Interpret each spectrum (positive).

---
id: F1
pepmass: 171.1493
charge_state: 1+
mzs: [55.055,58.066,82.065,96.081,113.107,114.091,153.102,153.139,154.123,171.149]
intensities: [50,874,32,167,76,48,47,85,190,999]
label: ["C4H7+","C3H8N+",null,"C6H10N+ (C3H9NO lost)","C6H13N2+ (C3H6O lost)","C6H12NO+ (C3H7N lost)",null,"C9H17N2+ (H2O lost)","C9H16NO+ (NH3 lost)","C9H19N2O+ (precursor)"]
C9H19N2O+; most likely C9H18N2O as [M+H]+. No structure assigned. Eluted at 21 s.
Ranked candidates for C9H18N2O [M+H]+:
CC1(C)CC(=NO)CC(C)(C)N1, p=38%
none of these, p=62%

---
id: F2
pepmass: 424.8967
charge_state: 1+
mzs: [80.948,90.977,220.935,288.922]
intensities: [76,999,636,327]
Unassigned. Eluted at 22 s.

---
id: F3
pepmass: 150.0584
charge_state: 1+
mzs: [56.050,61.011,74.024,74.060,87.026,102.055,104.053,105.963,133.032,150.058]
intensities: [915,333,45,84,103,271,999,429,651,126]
label: ["C3H6N+ (C2H6O2S lost)","C2H5S+ (C3H7NO2 lost)","C2H4NO2+ (C3H8S lost)","C3H8NO+ (C2H4OS lost)","C4H7S+ (CH5NO2 lost)","C4H8NO2+ (CH4S lost)","C4H10NS+ (CH2O2 lost)",null,"C5H9O2S+ (NH3 lost)","C5H12NO2S+ (precursor)"]
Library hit: Methionine; C5H11NO2S; [M+H]+; CSCCC(N)C(=O)O. Eluted at 25 s.

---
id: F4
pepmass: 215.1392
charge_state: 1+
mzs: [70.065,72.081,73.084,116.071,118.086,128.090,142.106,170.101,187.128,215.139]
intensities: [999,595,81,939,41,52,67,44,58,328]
label: ["C4H8N+","C4H10N+",null,"C5H10NO2+ (C5H9NO lost)","C5H12NO2+ (C5H7NO lost)",null,null,null,null,"C10H19N2O3+ (precursor)"]
[M+H]+ of C10H18N2O3. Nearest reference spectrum Valylproline, CC(C)C(N)C(=O)N1CCCC1C(=O)O; the fit is partial, so an isomer is as likely. Eluted at 28 s.

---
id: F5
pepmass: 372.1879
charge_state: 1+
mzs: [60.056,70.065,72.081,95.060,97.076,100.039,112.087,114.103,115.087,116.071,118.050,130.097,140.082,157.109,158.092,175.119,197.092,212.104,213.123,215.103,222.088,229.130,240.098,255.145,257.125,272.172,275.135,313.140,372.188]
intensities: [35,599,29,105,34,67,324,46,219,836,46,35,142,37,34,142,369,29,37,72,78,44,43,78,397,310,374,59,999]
label: [null,"C4H8N+",null,"C5H7N2+","C5H9N2+","C4H6NO2+","C5H10N3+","C5H12N3+","C5H11N2O+","C5H10NO2+","C4H8NO3+","C5H12N3O+","C6H10N3O+","C6H13N4O+","C6H12N3O2+","C6H15N4O2+","C9H13N2O3+",null,"C10H17N2O3+","C9H15N2O4+","C10H12N3O3+","C9H17N4O3+","C10H14N3O4+","C11H19N4O3+","C10H17N4O4+","C11H22N5O3+","C10H19N4O5+ (C5H7NO lost)","C14H21N2O6+ (CH5N3 lost)","C15H26N5O6+ (precursor)"]
C15H26N5O6+; most likely C15H25N5O6 as [M+H]+. No structure assigned. Eluted at 31 s.

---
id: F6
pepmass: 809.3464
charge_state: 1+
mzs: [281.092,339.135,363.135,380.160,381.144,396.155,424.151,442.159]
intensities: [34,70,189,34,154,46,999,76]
Not annotated. Eluted at 31 s.

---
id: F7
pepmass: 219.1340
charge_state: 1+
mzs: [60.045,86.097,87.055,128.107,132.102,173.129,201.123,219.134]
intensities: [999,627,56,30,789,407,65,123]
label: ["C2H6NO+","C5H12N+","C3H7N2O+","C7H14NO+ (C2H5NO3 lost)","C6H14NO2+ (C3H5NO2 lost)","C8H17N2O2+ (CH2O2 lost)","C9H17N2O3+ (H2O lost)","C9H19N2O4+ (precursor)"]
[M+H]+, C9H18N2O4, CC(C)CC(NC(=O)C(N)CO)C(=O)O, Serylleucine [level 2] No standard was run, so an isomer is possible. Eluted at 35 s.

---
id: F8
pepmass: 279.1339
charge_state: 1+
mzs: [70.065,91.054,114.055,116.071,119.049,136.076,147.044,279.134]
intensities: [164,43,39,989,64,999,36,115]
label: ["C4H8N+ pyrrolinium (proline/pyrrolidine immonium)","C7H7+ benzyl/tropylium","C5H8NO2+","C5H10NO2+","C8H7O+","C8H10NO+ tyrosine immonium","C9H7O2+","C14H19N2O4+ (precursor)"]
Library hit: tyrosyl-proline; C14H18N2O4; [M+H]+; NC(Cc1ccc(O)cc1)C(=O)N1CCCC1C(=O)O. Eluted at 36 s.

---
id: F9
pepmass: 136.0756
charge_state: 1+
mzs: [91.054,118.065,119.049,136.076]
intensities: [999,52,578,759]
label: ["C7H7+ (CH3NO lost)","C8H8N+ (H2O lost)","C8H7O+ (NH3 lost)","C8H10NO+ (precursor)"]
Ion formula C8H10NO+; adduct and structure open. Eluted at 37 s.

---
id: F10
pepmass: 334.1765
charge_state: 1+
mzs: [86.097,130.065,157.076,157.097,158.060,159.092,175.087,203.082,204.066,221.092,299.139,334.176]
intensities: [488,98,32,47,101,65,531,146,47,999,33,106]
label: ["C5H12N+","C9H8N+",null,"C7H13N2O2+","C10H8NO+","C10H11N2+","C10H11N2O+","C11H11N2O2+","C11H10NO3+","C11H13N2O3+",null,"C17H24N3O4+ (precursor)"]
C17H24N3O4+; most likely C17H23N3O4 as [M+H]+. No structure assigned. Likely class: Carboxylic acids and derivatives. Eluted at 49 s.
Ranked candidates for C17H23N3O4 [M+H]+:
CC(C)CC(N)C(=O)NC(CC1C(=O)Nc2ccccc21)C(=O)O (in silico), p=11%
none of these, p=89%

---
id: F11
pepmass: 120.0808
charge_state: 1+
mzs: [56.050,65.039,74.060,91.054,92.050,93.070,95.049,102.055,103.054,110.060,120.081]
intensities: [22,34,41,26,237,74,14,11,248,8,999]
label: ["C3H6N+ (C5H4 lost)","C5H5+ (C3H5N lost)",null,"C7H7+ (CH3N lost)","C6H6N+ (C2H4 lost)","C7H9+ (HCN lost)",null,null,"C8H7+ (NH3 lost)",null,"C8H10N+ (precursor)"]
Ion formula C8H10N+; adduct and structure open. May be an in-source fragment. Eluted at 50 s.

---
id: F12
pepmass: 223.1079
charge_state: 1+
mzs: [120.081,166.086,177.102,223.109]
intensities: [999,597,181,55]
label: ["C8H10N+ phenylalanine immonium","C9H12NO2+ (C2H3NO lost)","C10H13N2O+ (CH2O2 lost)","C11H15N2O3+ (precursor)"]
[M+H]+ of Glycyl-L-phenylalanine (C11H14N2O3); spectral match. c1ccccc1CC(NC(=O)CN)C(=O)O. Eluted at 51 s.

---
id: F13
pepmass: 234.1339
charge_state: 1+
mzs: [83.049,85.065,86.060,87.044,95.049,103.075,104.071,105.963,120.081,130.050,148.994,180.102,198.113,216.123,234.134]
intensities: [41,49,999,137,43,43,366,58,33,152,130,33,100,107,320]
label: ["C5H7O+","C5H9O+","C4H8NO+","C4H7O2+","C6H7O+","C5H11O2+","C4H10NO2+",null,null,"C5H8NO3+",null,"C10H14NO2+ (3 H2O lost)","C10H16NO3+ (2 H2O lost)","C10H18NO4+ (H2O lost)","C10H20NO5+ (precursor)"]
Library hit: Hopantenic acid; C10H19NO5; [M+H]+; CC(C)(CO)C(O)C(=O)NCCCC(=O)O. Eluted at 51 s.

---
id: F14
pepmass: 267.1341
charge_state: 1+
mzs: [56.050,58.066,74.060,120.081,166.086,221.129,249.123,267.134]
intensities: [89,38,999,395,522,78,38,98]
label: ["C3H6N+","C3H8N+","C3H8NO+","C8H10N+ phenylalanine immonium","C9H12NO2+","C12H17N2O2+ (CH2O2 lost)","C13H17N2O3+ (H2O lost)","C13H19N2O4+ (precursor)"]
Neutral formula C13H18N2O4 ([M+H]+); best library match H-Thr-Phe-OH, SMILES C(=O)(O)C(Cc1ccccc1)NC(=O)C(N)C(C)O. Eluted at 55 s.

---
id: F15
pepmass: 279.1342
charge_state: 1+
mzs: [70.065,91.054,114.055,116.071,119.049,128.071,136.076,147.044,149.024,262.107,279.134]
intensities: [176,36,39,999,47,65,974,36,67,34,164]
label: ["C4H8N+ pyrrolinium (proline/pyrrolidine immonium)","C7H7+ benzyl/tropylium","C5H8NO2+","C5H10NO2+","C8H7O+",null,"C8H10NO+ tyrosine immonium","C9H7O2+",null,"C14H16NO4+ (NH3 lost)","C14H19N2O4+ (precursor)"]
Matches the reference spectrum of tyrosyl-proline. Formula C14H18N2O4, ion [M+H]+, structure NC(Cc1ccc(O)cc1)C(=O)N1CCCC1C(=O)O. Eluted at 58 s.

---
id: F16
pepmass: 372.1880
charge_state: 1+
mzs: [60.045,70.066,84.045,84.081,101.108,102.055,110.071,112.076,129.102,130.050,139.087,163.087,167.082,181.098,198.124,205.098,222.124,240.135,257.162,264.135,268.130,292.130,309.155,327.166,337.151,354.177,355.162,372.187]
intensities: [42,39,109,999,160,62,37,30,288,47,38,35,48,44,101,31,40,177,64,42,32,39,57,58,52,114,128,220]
label: ["C2H6NO+",null,"C4H6NO+","C5H10N+","C5H13N2+","C4H8NO2+",null,null,"C6H13N2O+","C5H8NO3+",null,null,"C8H11N2O2+","C9H13N2O2+","C9H16N3O2+",null,"C11H16N3O2+","C11H18N3O3+","C11H21N4O3+","C13H18N3O3+",null,null,"C14H21N4O4+ (CH5NO2 lost)","C14H23N4O5+ (CH3NO lost)","C15H21N4O5+ (H2O + NH3 lost)","C15H24N5O5+ (H2O lost)","C15H23N4O6+ (NH3 lost)","C15H26N5O6+ (precursor)"]
Ion formula C15H26N5O6+; adduct and structure open. Eluted at 58 s.

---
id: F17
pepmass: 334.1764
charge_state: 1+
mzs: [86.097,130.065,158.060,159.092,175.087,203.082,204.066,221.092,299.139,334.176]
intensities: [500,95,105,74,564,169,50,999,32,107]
label: ["C5H12N+","C9H8N+","C10H8NO+","C10H11N2+","C10H11N2O+","C11H11N2O2+","C11H10NO3+","C11H13N2O3+",null,"C17H24N3O4+ (precursor)"]
C17H24N3O4+; most likely C17H23N3O4 as [M+H]+. No structure assigned. Likely class: Carboxylic acids and derivatives. Eluted at 69 s.
Ranked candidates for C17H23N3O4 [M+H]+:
CC(C)CC(N)C(=O)NC(CC1C(=O)Nc2ccccc21)C(=O)O (in silico), p=11%
none of these, p=89%

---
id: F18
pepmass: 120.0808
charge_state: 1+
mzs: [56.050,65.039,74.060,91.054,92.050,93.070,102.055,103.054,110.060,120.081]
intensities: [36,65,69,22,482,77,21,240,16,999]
label: ["C3H6N+ (C5H4 lost)","C5H5+ (C3H5N lost)",null,"C7H7+ (CH3N lost)","C6H6N+ (C2H4 lost)","C7H9+ (HCN lost)",null,"C8H7+ (NH3 lost)",null,"C8H10N+ (precursor)"]
Ion formula C8H10N+; adduct and structure open. May be an in-source fragment. Eluted at 71 s.

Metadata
Species named by the depositors: Bacteria
MS platform: Q Exactive
Preparation in this study: Methanol extraction of cultures; C18 reversed-phase UHPLC, Thermo Q Exactive, positive polarity data-dependent LC-MS/MS.
Treatment: iron added
Strain: JB182
Title: Cheese culture extracts 20190516
Tags: cheese, bacteria, siderophore
